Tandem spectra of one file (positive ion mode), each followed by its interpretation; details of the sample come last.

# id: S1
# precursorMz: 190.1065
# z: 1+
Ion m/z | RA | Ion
86.096 | 4 | C5H12N+
87.100 | 5 | 
98.060 | 34 | C5H8NO+ (loss of C3H8O3)
116.070 | 100 | C5H10NO2+ (loss of C3H6O2)
144.073 | 6 | 
144.102 | 4 | C7H14NO2+ (loss of CH2O2)
190.108 | 27 | C8H16NO4+ precursor
Result: The ion is C8H16NO4+. Elutes at 26 s.

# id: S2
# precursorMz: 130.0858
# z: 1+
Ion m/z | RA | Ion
84.044 | 64 | C4H6NO+ (loss of C2H6O)
84.081 | 28 | C5H10N+ (loss of CH2O2)
85.065 | 13 | C5H9O+ (loss of CH3NO)
88.075 | 54 | C4H10NO+ (loss of C2H2O)
99.044 | 12 | C5H7O2+ (loss of CH5N)
112.039 | 15 | 
112.075 | 100 | C6H10NO+ (loss of H2O)
112.087 | 34 | 
113.059 | 10 | C6H9O2+ (loss of NH3)
130.086 | 75 | C6H12NO2+ precursor
Result: C6H12NO2+; most likely C6H11NO2 as [M+H]+. No structure assigned. Elutes at 28 s.
Candidates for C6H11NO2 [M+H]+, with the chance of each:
- N-ethyl-3-oxobutanamide, CCNC(=O)CC(C)=O (5%)
- N,N-Dimethylacetoacetamide, CC(=O)CC(=O)N(C)C (5%)
- none of these (90%)

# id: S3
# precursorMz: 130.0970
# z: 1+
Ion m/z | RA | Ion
84.044 | 100 | C4H6NO+ (loss of CH6N2)
84.081 | 8 | 
87.019 | 3 | 
88.075 | 12 | C4H10NO+ (loss of CH2N2)
98.071 | 10 | C4H8N3+ (loss of CH4O)
112.087 | 71 | C5H10N3+ (loss of H2O)
113.059 | 4 | 
130.097 | 34 | C5H12N3O+ precursor
Result: The ion is C5H12N3O+. Elutes at 24 s.
Candidates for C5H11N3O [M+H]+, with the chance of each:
- 2-hydroxypyrrolidine-1-carboximidamide, N=C(N)N1CCCC1O (6%)
- 4-guanidinobutanal, N=C(N)NCCCC=O (5%)
- none of these (89%)

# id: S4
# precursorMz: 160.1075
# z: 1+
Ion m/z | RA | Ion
86.096 | 48 | C5H12N+ (loss of CH2N2O2)
98.060 | 50 | C5H8NO+ (loss of CH6N2O)
100.075 | 16 | C5H10NO+ (loss of CH4N2O)
101.059 | 84 | C5H9O2+ (loss of CH5N3)
113.963 | 9 | 
116.070 | 100 | C5H10NO2+ (loss of CH4N2)
118.086 | 7 | C5H12NO2+ (loss of CH2N2)
142.086 | 10 | 
142.122 | 16 | 
160.108 | 46 | C6H14N3O2+ precursor
Result: C6H14N3O2+; most likely C6H13N3O2 as [M+H]+. No structure assigned. Elutes at 32 s.
Candidates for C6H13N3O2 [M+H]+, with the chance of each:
- Guanidinobutyric acid methyl ester, COC(=O)CCCNC(=N)N (27%)
- delta-guanidinovaleric acid, N=C(N)NCCCCC(=O)O (4%)
- none of these (69%)

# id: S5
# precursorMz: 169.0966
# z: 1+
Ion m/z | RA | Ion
98.060 | 15 | C5H8NO+ (loss of C3H5NO)
110.060 | 9 | C6H8NO+ (loss of C2H5NO)
123.091 | 11 | C7H11N2+ (loss of CH2O2)
124.075 | 9 | C7H10NO+ (loss of CH3NO)
127.086 | 20 | C6H11N2O+ (loss of C2H2O)
141.102 | 9 | C7H13N2O+ (loss of CO)
151.086 | 27 | C8H11N2O+ (loss of H2O)
152.070 | 5 | C8H10NO2+ (loss of NH3)
152.106 | 5 | 
169.097 | 100 | C8H13N2O2+ precursor
Result: The ion is C8H13N2O2+. Elutes at 32 s.

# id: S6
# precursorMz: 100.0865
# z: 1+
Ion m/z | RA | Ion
82.065 | 3 | 
83.060 | 48 | C4H7N2+ (loss of NH3)
100.087 | 100 | C4H10N3+ precursor
Result: C4H10N3+; most likely C4H9N3 as [M+H]+. No structure assigned. Elutes at 20 s.

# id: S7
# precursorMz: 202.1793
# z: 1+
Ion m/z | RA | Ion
85.065 | 2 | C5H9O+
86.096 | 2 | 
102.091 | 41 | C5H12NO+
123.116 | 2 | C9H15+ (loss of C2H9NO2)
126.055 | 2 | 
128.070 | 3 | 
128.107 | 3 | C7H14NO+ (loss of C4H10O)
184.108 | 3 | 
184.133 | 3 | 
202.179 | 100 | C11H24NO2+ precursor
Result: C11H23NO2, [M+H]+: 4-Hydroxy-1-(2-hydroxyethyl)-2,2,6,6-tetramethylpiperidine or an isomer (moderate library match). CC1(C)CC(O)CC(C)(C)N1CCO. Elutes at 24 s.

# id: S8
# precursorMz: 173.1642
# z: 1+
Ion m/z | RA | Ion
97.101 | 13 | C7H13+ (loss of C2H8N2O)
100.075 | 4 | C5H10NO+ (loss of C4H11N)
101.059 | 5 | 
111.116 | 13 | C8H15+ (loss of CH6N2O)
114.091 | 4 | C6H12NO+ (loss of C3H9N)
121.101 | 5 | 
139.111 | 12 | 
156.138 | 100 | C9H18NO+ (loss of NH3)
173.164 | 59 | C9H21N2O+ precursor
Result: The ion is C9H21N2O+. Elutes at 31 s.

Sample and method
Source: Homo sapiens
Acquired on: Q Exactive
Material: tooth powder
Clinical group: no disease reported
Method: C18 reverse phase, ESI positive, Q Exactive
Extract: methanol-water (1:1)
Title: phase2 1000 teeth
Tags: Teeth, Stains
